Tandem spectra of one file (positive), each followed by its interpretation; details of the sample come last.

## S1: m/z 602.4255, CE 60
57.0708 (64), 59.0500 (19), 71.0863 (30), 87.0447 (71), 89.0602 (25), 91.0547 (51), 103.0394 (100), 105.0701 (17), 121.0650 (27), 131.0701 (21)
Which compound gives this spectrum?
Likely formula C32H56O9 ([M+NH4]+, ion C32H60NO9+). Class: Phenol ethers. Retention time: 664 s.
Fragment ions: 57.0708: C4H9+; 59.0500: C3H7O+; 71.0863: C5H11+; 87.0447: C4H7O2+; 91.0547: C7H7+; 103.0394: C4H7O3+; 105.0701: C8H9+; 121.0650: C8H9O+; 131.0701: C6H11O3+
Ranked candidates for C32H56O9 [M+NH4]+: CCCCCCCCCCCCc1ccc(OCCOCCOCCOCCOCCOCCOCC(=O)O)cc1 (in silico), p=0.19; CCCCCCCCCCc1ccc(OCCOCCOCCOCCOCCOCCOCCC(=O)OC)cc1 (in silico), p=0.03; something else, p=0.78

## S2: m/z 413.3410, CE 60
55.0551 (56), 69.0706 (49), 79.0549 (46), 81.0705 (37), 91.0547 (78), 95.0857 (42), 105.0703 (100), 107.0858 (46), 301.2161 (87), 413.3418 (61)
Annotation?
The ion is C28H45O2+. Retention time: 714 s.
Fragment ions: 55.0551: C4H7+; 69.0706: C5H9+; 79.0549: C6H7+; 81.0705: C6H9+; 91.0547: C7H7+; 95.0857: C7H11+; 105.0703: C8H9+; 107.0858: C8H11+; 413.3418: C28H45O2+ precursor

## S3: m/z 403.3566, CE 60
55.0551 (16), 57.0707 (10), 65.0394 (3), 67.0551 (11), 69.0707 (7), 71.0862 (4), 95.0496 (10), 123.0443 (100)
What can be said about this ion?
The ion is C27H47O2+. Retention time: 707 s.
Fragment ions: 55.0551: C4H7+; 57.0707: C4H9+; 67.0551: C5H7+; 69.0707: C5H9+; 71.0862: C5H11+; 95.0496: C6H7O+; 123.0443: C7H7O2+
Ranked candidates for C27H46O2 [M+H]+: 2-henicos-1-enylbenzene-1,3-diol, CCCCCCCCCCCCCCCCCCCC=Cc1c(O)cccc1O, p=0.14; CCCCCCCCCCCCCCCCCCCCCC1=CC(=O)C=CC1=O (in silico), p=0.05; something else, p=0.81

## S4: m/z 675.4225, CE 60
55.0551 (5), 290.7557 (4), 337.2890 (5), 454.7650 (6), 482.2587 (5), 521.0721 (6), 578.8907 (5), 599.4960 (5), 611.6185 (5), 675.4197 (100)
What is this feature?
Unknown. Retention time: 722 s.

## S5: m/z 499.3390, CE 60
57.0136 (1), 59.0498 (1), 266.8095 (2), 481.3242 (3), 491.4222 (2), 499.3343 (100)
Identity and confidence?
No confident match or formula. Retention time: 664 s.

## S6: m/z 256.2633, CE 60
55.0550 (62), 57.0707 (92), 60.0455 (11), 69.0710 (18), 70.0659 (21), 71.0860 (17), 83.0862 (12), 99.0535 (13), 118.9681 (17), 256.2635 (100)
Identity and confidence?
The ion is C16H34NO+. Retention time: 746 s.
Fragment ions: 55.0550: C4H7+; 57.0707: C4H9+; 60.0455: C2H6NO+; 69.0710: C5H9+; 70.0659: C4H8N+; 71.0860: C5H11+; 83.0862: C6H11+; 256.2635: C16H34NO+ precursor

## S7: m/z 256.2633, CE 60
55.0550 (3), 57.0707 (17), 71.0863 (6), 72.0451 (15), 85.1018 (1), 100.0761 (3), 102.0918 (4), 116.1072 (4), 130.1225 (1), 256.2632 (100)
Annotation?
Likely formula C16H33NO ([M+H]+, ion C16H34NO+). Retention time: 662 s.
Fragment ions: 55.0550: C4H7+; 57.0707: C4H9+; 71.0863: C5H11+; 72.0451: C3H6NO+; 85.1018: C6H13+; 100.0761: C5H10NO+; 102.0918: C5H12NO+; 116.1072: C6H14NO+; 130.1225: C7H16NO+; 256.2632: C16H34NO+ precursor
Ranked candidates for C16H33NO [M+H]+: N,N-dimethyltetradecanamide, CCCCCCCCCCCCCC(=O)N(C)C, p=0.30; something else, p=0.70

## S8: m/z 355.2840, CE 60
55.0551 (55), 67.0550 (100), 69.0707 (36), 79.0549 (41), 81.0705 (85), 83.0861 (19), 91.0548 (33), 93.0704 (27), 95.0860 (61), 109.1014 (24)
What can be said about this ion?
Tentative: MG 18:2 (C21H38O4, [M+H]+). Double-bond position and branching are not determined. Retention time: 608 s.
Fragment ions: 55.0551: C4H7+; 67.0550: C5H7+; 69.0707: C5H9+; 79.0549: C6H7+; 81.0705: C6H9+; 83.0861: C6H11+; 91.0548: C7H7+; 93.0704: C7H9+; 95.0860: C7H11+; 109.1014: C8H13+

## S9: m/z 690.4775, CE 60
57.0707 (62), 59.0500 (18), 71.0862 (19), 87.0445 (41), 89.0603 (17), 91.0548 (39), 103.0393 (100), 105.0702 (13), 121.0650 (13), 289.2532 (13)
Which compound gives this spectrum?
Likely formula C36H64O11 ([M+NH4]+, ion C36H68NO11+). Class: Phenol ethers. Retention time: 654 s.
Fragment ions: 57.0707: C4H9+; 59.0500: C3H7O+; 71.0862: C5H11+; 87.0445: C4H7O2+; 89.0603: C4H9O2+; 91.0548: C7H7+; 103.0393: C4H7O3+; 105.0702: C8H9+; 121.0650: C8H9O+; 289.2532: C20H33O+
Ranked candidates for C36H64O11 [M+NH4]+: CCCCCCCCCCCCc1ccc(OCCOCCOCCOCCOCCOCCOCCOCCOCC(=O)O)cc1 (in silico), p=0.22; something else, p=0.78

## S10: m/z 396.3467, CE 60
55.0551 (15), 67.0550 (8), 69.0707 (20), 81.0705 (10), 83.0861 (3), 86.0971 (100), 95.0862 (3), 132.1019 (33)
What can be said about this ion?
Likely formula C24H45NO3 ([M+H]+, ion C24H46NO3+). Retention time: 705 s.
Fragment ions: 55.0551: C4H7+; 67.0550: C5H7+; 69.0707: C5H9+; 81.0705: C6H9+; 86.0971: C5H12N+; 132.1019: C6H14NO2+

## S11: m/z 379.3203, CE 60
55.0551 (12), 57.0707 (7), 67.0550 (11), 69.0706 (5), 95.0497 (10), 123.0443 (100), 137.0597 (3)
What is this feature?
Likely formula C24H42O3 ([M+H]+, ion C24H43O3+). Class: Fatty Acyls. Retention time: 608 s.
Fragment ions: 55.0551: C4H7+; 57.0707: C4H9+; 67.0550: C5H7+; 69.0706: C5H9+; 95.0497: C6H7O+; 123.0443: C7H7O2+
Ranked candidates for C24H42O3 [M+H]+: CCCCCCCCCCCCCCCCC(O)Cc1cc(O)cc(O)c1 (in silico), p=0.11; something else, p=0.89

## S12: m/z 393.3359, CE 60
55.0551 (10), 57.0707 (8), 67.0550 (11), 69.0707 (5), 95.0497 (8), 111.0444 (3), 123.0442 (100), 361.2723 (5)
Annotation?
Likely formula C25H44O3 ([M+H]+, ion C25H45O3+). Retention time: 639 s.
Fragment ions: 55.0551: C4H7+; 57.0707: C4H9+; 67.0550: C5H7+; 69.0707: C5H9+; 95.0497: C6H7O+; 123.0442: C7H7O2+
Ranked candidates for C25H44O3 [M+H]+: 5-(2-hydroxynonadecyl)benzene-1,3-diol, CCCCCCCCCCCCCCCCCC(O)Cc1cc(O)cc(O)c1 (in silico), p=0.10; something else, p=0.90

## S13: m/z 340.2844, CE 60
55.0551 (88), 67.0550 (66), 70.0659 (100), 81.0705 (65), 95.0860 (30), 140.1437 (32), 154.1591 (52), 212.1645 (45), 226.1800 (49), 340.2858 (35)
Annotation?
The ion is C20H38NO3+. Retention time: 722 s.
Fragment ions: 55.0551: C4H7+; 67.0550: C5H7+; 70.0659: C4H8N+; 81.0705: C6H9+; 95.0860: C7H11+; 140.1437: C9H18N+; 154.1591: C10H20N+; 212.1645: C12H22NO2+; 340.2858: C20H38NO3+ precursor

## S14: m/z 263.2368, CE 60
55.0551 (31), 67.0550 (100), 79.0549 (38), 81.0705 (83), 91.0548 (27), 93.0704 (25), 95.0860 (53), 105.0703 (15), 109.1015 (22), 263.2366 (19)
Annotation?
The ion is C18H31O+. Possibly formed in the source. Retention time: 621 s.
Fragment ions: 55.0551: C4H7+; 67.0550: C5H7+; 79.0549: C6H7+; 81.0705: C6H9+; 91.0548: C7H7+; 93.0704: C7H9+; 95.0860: C7H11+; 105.0703: C8H9+; 109.1015: C8H13+; 263.2366: C18H31O+ precursor

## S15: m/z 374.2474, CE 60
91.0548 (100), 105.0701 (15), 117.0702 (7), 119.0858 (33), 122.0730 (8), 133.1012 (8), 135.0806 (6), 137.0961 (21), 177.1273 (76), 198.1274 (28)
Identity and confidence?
The ion is C26H32NO+. Retention time: 740 s.
Fragment ions: 91.0548: C7H7+; 105.0701: C8H9+; 117.0702: C9H9+; 119.0858: C9H11+; 133.1012: C10H13+; 135.0806: C9H11O+; 137.0961: C9H13O+; 177.1273: C12H17O+

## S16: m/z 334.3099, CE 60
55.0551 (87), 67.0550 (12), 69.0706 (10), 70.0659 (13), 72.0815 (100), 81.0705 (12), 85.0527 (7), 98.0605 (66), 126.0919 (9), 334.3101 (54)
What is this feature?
The ion is C22H40NO+. Class: Pyrrolidines. Retention time: 731 s.
Fragment ions: 55.0551: C4H7+; 67.0550: C5H7+; 69.0706: C5H9+; 70.0659: C4H8N+; 72.0815: C4H10N+; 81.0705: C6H9+; 98.0605: C5H8NO+; 126.0919: C7H12NO+; 334.3101: C22H40NO+ precursor

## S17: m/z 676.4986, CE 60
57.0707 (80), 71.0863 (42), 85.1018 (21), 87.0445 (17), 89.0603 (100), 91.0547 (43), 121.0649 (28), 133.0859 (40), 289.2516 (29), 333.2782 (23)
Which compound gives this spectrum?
Likely formula C36H66O10 ([M+NH4]+, ion C36H70NO10+). Class: Phenol ethers. Retention time: 673 s.
Fragment ions: 57.0707: C4H9+; 71.0863: C5H11+; 85.1018: C6H13+; 87.0445: C4H7O2+; 91.0547: C7H7+; 121.0649: C8H9O+
Ranked candidates for C36H66O10 [M+NH4]+: CCCCCCCCCCCCc1ccc(OCCOCCOCCOCCOCCOCCOCCOCCOCCO)cc1, p=0.47; CCCCCCCCCCc1ccc(OCCCCOCCOCCOCCOCCOCCOCCOCCOCCO)cc1 (in silico), p=0.03; something else, p=0.50

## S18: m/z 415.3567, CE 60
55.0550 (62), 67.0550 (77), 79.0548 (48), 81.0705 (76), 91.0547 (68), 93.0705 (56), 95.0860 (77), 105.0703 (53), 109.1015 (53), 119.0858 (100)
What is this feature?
The ion is C28H47O2+. Retention time: 630 s.
Fragment ions: 55.0550: C4H7+; 67.0550: C5H7+; 79.0548: C6H7+; 81.0705: C6H9+; 91.0547: C7H7+; 93.0705: C7H9+; 95.0860: C7H11+; 105.0703: C8H9+; 109.1015: C8H13+; 119.0858: C9H11+

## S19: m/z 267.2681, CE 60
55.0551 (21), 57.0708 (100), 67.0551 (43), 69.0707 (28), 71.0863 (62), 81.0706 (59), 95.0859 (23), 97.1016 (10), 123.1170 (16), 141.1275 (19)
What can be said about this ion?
The ion is C18H35O+. Retention time: 621 s.
Fragment ions: 55.0551: C4H7+; 57.0708: C4H9+; 67.0551: C5H7+; 69.0707: C5H9+; 71.0863: C5H11+; 81.0706: C6H9+; 95.0859: C7H11+; 97.1016: C7H13+; 123.1170: C9H15+; 141.1275: C9H17O+

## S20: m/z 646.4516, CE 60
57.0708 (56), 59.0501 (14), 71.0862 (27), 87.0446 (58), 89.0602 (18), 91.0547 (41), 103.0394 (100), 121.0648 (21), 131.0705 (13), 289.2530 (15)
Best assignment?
Likely formula C34H60O10 ([M+NH4]+, ion C34H64NO10+). Retention time: 664 s.
Fragment ions: 57.0708: C4H9+; 59.0501: C3H7O+; 71.0862: C5H11+; 87.0446: C4H7O2+; 91.0547: C7H7+; 103.0394: C4H7O3+; 121.0648: C8H9O+; 131.0705: C6H11O3+; 289.2530: C20H33O+
Ranked candidates for C34H60O10 [M+NH4]+: CCCCCCCCCCCCc1ccc(OCCOCCOCCOCCOCCOCCOCCOCC(=O)O)cc1 (in silico), p=0.20; something else, p=0.80

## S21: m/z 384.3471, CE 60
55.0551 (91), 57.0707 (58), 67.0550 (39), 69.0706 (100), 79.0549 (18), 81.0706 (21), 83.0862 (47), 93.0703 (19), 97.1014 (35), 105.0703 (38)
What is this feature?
The ion is C23H46NO3+. Retention time: 712 s.
Fragment ions: 55.0551: C4H7+; 57.0707: C4H9+; 67.0550: C5H7+; 69.0706: C5H9+; 79.0549: C6H7+; 81.0706: C6H9+; 83.0862: C6H11+; 93.0703: C7H9+; 97.1014: C7H13+; 105.0703: C8H9+

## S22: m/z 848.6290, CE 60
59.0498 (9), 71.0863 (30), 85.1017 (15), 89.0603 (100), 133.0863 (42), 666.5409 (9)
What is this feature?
Likely formula C42H86O15 ([M+NH4]+, ion C42H90NO15+). Retention time: 681 s.
Fragment ions: 59.0498: C3H7O+; 71.0863: C5H11+; 85.1017: C6H13+; 89.0603: C4H9O2+; 133.0863: C6H13O3+
Ranked candidates for C42H86O15 [M+NH4]+: CCCCCCCCCCCCCCOCCOCCOCCOCCOCCOCCOCCOCCOCCOCCOCCOCCOCCOCCO, p=0.30; something else, p=0.70

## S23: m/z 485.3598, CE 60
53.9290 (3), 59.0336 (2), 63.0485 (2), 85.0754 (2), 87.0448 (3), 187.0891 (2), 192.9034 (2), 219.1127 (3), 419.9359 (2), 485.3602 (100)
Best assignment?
No confident match or formula. Retention time: 713 s.

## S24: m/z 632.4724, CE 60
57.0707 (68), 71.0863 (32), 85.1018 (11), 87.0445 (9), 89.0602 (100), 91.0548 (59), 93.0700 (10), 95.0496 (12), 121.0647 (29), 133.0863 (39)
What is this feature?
Likely formula C34H62O9 ([M+NH4]+, ion C34H66NO9+). Class: Phenol ethers. Retention time: 688 s.
Fragment ions: 57.0707: C4H9+; 71.0863: C5H11+; 85.1018: C6H13+; 87.0445: C4H7O2+; 91.0548: C7H7+; 93.0700: C7H9+; 95.0496: C6H7O+; 121.0647: C8H9O+
Ranked candidates for C34H62O9 [M+NH4]+: CCCCCCCCCCCCc1ccc(OCCOCCOCCOCCOCCOCCOCCOCCO)cc1 (in silico), p=0.15; CCCCCCCCCCc1ccc(OCCCCOCCOCCOCCOCCOCCOCCOCCO)cc1 (in silico), p=0.03; something else, p=0.82

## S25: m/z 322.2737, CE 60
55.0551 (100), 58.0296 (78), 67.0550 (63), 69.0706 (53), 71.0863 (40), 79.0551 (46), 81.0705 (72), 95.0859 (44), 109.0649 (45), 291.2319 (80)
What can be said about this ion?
Likely formula C20H35NO2 ([M+H]+, ion C20H36NO2+). Retention time: 609 s.
Fragment ions: 55.0551: C4H7+; 58.0296: C2H4NO+; 67.0550: C5H7+; 69.0706: C5H9+; 71.0863: C5H11+; 79.0551: C6H7+; 81.0705: C6H9+; 95.0859: C7H11+; 109.0649: C7H9O+
Ranked candidates for C20H35NO2 [M+H]+: CCCCCc1cc(C)c(CCCCCCCCC(=O)NC)o1 (in silico), p=0.11; something else, p=0.89

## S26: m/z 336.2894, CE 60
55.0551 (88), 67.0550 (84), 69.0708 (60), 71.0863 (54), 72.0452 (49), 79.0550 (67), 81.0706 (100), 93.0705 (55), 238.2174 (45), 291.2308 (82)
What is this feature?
The ion is C21H38NO2+. Retention time: 637 s.
Fragment ions: 55.0551: C4H7+; 67.0550: C5H7+; 69.0708: C5H9+; 71.0863: C5H11+; 72.0452: C3H6NO+; 79.0550: C6H7+; 81.0706: C6H9+; 93.0705: C7H9+; 238.2174: C15H28NO+ (C6H10O lost)

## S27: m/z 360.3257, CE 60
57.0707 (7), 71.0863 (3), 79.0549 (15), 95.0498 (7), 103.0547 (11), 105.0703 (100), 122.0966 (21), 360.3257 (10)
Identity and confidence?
Likely formula C24H41NO ([M+H]+, ion C24H42NO+). Class: Fatty Acyls. Retention time: 757 s.
Fragment ions: 57.0707: C4H9+; 79.0549: C6H7+; 95.0498: C6H7O+; 103.0547: C8H7+; 105.0703: C8H9+; 122.0966: C8H12N+; 360.3257: C24H42NO+ precursor
Ranked candidates for C24H41NO [M+H]+: C16 0 N-Acyl 2-phenylethylamine, CCCCCCCCCCCCCCCC(=O)NCCc1ccccc1, p=0.30; something else, p=0.70

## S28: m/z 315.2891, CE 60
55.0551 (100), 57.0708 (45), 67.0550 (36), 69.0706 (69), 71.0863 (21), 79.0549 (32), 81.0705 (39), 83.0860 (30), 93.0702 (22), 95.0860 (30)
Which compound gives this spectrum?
Likely formula C19H38O3 ([M+H]+, ion C19H39O3+). Class: Fatty Acyls. Retention time: 677 s.
Fragment ions: 55.0551: C4H7+; 57.0708: C4H9+; 67.0550: C5H7+; 69.0706: C5H9+; 71.0863: C5H11+; 79.0549: C6H7+; 81.0705: C6H9+; 83.0860: C6H11+; 93.0702: C7H9+; 95.0860: C7H11+
Ranked candidates for C19H38O3 [M+H]+: methyl (9R)-9-hydroxyoctadecanoate, CCCCCCCCCC(O)CCCCCCCC(=O)OC, p=0.05; methyl 11-hydroxyoctadecanoate, CCCCCCCC(O)CCCCCCCCCC(=O)OC, p=0.04; methyl 10-hydroxyoctadecanoate, CCCCCCCCC(O)CCCCCCCCC(=O)OC, p=0.04; methyl 8-hydroxyoctadecanoate, CCCCCCCCCCC(O)CCCCCCC(=O)OC, p=0.04; something else, p=0.83

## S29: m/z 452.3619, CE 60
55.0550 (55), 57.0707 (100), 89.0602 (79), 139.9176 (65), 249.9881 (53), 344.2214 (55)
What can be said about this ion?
No confident match or formula. Retention time: 718 s.

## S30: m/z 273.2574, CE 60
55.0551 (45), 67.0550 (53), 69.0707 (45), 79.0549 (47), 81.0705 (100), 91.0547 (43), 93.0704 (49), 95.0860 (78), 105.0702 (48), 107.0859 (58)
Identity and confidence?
The ion is C20H33+. Retention time: 688 s.
Fragment ions: 55.0551: C4H7+; 67.0550: C5H7+; 69.0707: C5H9+; 79.0549: C6H7+; 81.0705: C6H9+; 91.0547: C7H7+; 93.0704: C7H9+; 95.0860: C7H11+; 105.0702: C8H9+; 107.0859: C8H11+

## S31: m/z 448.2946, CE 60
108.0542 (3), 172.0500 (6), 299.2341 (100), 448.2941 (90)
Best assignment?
No annotation. Retention time: 645 s.

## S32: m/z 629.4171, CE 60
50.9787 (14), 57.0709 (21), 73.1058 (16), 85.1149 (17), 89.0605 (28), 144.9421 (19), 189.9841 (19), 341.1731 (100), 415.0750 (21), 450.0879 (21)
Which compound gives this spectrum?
No confident match or formula. Retention time: 718 s.

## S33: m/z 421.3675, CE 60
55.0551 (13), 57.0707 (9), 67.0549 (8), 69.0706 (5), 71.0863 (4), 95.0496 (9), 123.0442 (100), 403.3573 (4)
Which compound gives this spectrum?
Likely formula C27H48O3 ([M+H]+, ion C27H49O3+). Retention time: 709 s.
Fragment ions: 55.0551: C4H7+; 57.0707: C4H9+; 67.0549: C5H7+; 69.0706: C5H9+; 95.0496: C6H7O+; 123.0442: C7H7O2+
Ranked candidates for C27H48O3 [M+H]+: 5-(2-hydroxyhenicosyl)benzene-1,3-diol, CCCCCCCCCCCCCCCCCCCC(O)Cc1cc(O)cc(O)c1 (in silico), p=0.14; (2,4-didecoxyphenyl)methanol, CCCCCCCCCCOc1ccc(CO)c(OCCCCCCCCCC)c1, p=0.04; CCCCCCC(O)CCCCCCCCCCCCCCc1cc(O)cc(O)c1 (in silico), p=0.03; something else, p=0.79

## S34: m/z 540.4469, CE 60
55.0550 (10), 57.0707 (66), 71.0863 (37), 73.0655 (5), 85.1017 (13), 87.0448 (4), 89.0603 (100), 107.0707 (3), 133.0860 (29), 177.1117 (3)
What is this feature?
Likely formula C28H58O8 ([M+NH4]+, ion C28H62NO8+). Class: Organooxygen compounds. Retention time: 694 s.
Fragment ions: 55.0550: C4H7+; 57.0707: C4H9+; 71.0863: C5H11+; 73.0655: C4H9O+; 85.1017: C6H13+; 87.0448: C4H7O2+
Ranked candidates for C28H58O8 [M+NH4]+: CCCCCCCCCCCCCCOCCOCCOCCOCCOCCOCCOCCO, p=0.48; something else, p=0.52

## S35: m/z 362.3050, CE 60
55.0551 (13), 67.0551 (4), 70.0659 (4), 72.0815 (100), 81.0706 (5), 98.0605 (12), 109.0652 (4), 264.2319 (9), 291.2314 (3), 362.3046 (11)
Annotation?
The ion is C23H40NO2+. Class: Pyrrolidines. Retention time: 707 s.
Fragment ions: 55.0551: C4H7+; 70.0659: C4H8N+; 72.0815: C4H10N+; 81.0706: C6H9+; 98.0605: C5H8NO+; 362.3046: C23H40NO2+ precursor

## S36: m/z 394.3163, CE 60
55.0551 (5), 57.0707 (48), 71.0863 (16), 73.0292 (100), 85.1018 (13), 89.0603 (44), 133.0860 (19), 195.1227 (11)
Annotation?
Likely formula C20H40O6 ([M+NH4]+, ion C20H44NO6+). Class: Carboxylic acids and derivatives. Retention time: 626 s.
Fragment ions: 55.0551: C4H7+; 57.0707: C4H9+; 71.0863: C5H11+; 73.0292: C3H5O2+; 85.1018: C6H13+; 89.0603: C4H9O2+; 133.0860: C6H13O3+; 195.1227: C8H19O5+

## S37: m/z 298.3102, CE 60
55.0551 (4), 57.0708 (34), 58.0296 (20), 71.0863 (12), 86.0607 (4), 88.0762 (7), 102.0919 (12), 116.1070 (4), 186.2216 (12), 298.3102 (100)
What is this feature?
Likely formula C19H39NO ([M+H]+, ion C19H40NO+). Class: Fatty Acyls. Retention time: 756 s.
Fragment ions: 55.0551: C4H7+; 57.0708: C4H9+; 58.0296: C2H4NO+; 71.0863: C5H11+; 86.0607: C4H8NO+; 88.0762: C4H10NO+; 102.0919: C5H12NO+; 116.1070: C6H14NO+; 186.2216: C12H28N+; 298.3102: C19H40NO+ precursor
Ranked candidates for C19H39NO [M+H]+: N-methyloctadecanamide, CCCCCCCCCCCCCCCCCC(=O)NC, p=0.14; something else, p=0.86

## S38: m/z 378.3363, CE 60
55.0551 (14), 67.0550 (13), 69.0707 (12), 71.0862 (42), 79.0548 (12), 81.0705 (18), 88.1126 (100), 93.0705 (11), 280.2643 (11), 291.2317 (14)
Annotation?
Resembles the [M+H]+ spectrum of *NCCCCC with * = one 20:3 acyl chain (m/z 376.3574); the precursor differs by +O -CH2. That gives C24H43NO2 ([M+H]+). The formula is firmer than the structure. Retention time: 709 s.
Fragment ions: 55.0551: C4H7+; 67.0550: C5H7+; 69.0707: C5H9+; 71.0862: C5H11+; 79.0548: C6H7+; 81.0705: C6H9+; 88.1126: C5H14N+; 93.0705: C7H9+

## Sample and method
Organism: Rattus norvegicus
Acquired on: Thermo Q Exactive Orbitrap
Time: 2 weeks
Material: feces
Health: CCl4-induced liver fibrosis
Dose: 100 mg/kg body weight
Sample metadata: sample source: Sily
Title: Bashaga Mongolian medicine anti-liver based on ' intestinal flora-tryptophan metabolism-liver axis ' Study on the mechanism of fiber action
